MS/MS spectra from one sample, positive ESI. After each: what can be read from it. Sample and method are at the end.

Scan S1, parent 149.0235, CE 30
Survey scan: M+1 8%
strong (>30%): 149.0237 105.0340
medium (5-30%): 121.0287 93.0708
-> The ion is C8H5O3+. May be an in-source fragment. Estimated probability 0.96. Retention time: 3.8 min.
Peak assignments: 149.0237 precursor | 121.0287 C7H5O2+ | 105.0340 C7H5O+

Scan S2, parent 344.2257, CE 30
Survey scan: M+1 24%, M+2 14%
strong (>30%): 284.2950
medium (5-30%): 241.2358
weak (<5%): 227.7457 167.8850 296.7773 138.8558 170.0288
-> Not annotated. Retention time: 3.8 min.

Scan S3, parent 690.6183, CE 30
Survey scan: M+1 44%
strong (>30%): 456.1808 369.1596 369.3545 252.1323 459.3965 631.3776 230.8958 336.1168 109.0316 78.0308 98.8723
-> Level 3: CE 20:4 | C47H76O2 | [M+NH4]+. Retention time: 3.8 min.
Peak assignments: 369.3545 C27H45+

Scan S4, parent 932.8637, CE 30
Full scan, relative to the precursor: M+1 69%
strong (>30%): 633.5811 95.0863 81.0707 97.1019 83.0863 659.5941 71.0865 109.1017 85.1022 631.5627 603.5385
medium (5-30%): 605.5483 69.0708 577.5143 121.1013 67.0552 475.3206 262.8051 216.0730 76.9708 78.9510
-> Level 3: TG 56:2 | C59H110O6 | [M+NH4]+. Retention time: 3.7 min.
Peak assignments: 603.5385 C39H71O4+ | 121.1013 C9H13+ | 109.1017 C8H13+ | 97.1019 C7H13+ | 95.0863 C7H11+ | 85.1022 C6H13+ | 83.0863 C6H11+ | 81.0707 C6H9+ | 71.0865 C5H11+ | 69.0708 C5H9+ | 67.0552 C5H7+

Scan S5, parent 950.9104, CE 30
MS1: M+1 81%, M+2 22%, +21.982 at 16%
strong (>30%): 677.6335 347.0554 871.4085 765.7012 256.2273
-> The ion is C60H120NO6+. Estimated probability 0.97. Retention time: 3.8 min.
Peak assignments: 765.7012 C48H93O6+ | 256.2273 C15H30NO2+

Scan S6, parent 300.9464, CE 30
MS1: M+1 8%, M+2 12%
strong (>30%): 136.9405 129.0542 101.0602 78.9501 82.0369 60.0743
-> Not annotated. Retention time: 3.8 min.

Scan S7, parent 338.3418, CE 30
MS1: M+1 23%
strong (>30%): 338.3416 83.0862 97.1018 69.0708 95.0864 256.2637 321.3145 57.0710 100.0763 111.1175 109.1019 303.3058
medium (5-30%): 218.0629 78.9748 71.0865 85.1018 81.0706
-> [M+H]+ of C22H43NO. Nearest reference: FA 22:1 amide; the fit is partial. Retention time: 3.8 min.
Peak assignments: 338.3416 precursor | 303.3058 C22H39+ | 256.2637 C16H34NO+ | 111.1175 C8H15+ | 109.1019 C8H13+ | 100.0763 C5H10NO+ | 97.1018 C7H13+ | 95.0864 C7H11+ | 83.0862 C6H11+ | 81.0706 C6H9+ | 71.0865 C5H11+ | 69.0708 C5H9+ | 57.0710 C4H9+

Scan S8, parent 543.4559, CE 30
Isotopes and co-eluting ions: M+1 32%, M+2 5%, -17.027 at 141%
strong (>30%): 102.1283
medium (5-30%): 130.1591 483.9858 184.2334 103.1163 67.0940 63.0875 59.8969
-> The ion is C27H63N2O8+. Another ion of the same compound would help confirm this. Estimated probability 0.91. Retention time: 3.7 min.
Peak assignments: 130.1591 C8H20N+ | 102.1283 C6H16N+

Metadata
Source: Homo sapiens
Acquired on: Thermo Q Exactive Orbitrap
Method: reversed-phase C18, positive mode
Extract: methanol
Material: whole blood
Clinical group: MSUD after liver transplant
Sample: sample source: Whole blood; chromatography: Reversed phase; Phenomenex Kinetex C18 (30 x 2.1mm,1.7um)
Project: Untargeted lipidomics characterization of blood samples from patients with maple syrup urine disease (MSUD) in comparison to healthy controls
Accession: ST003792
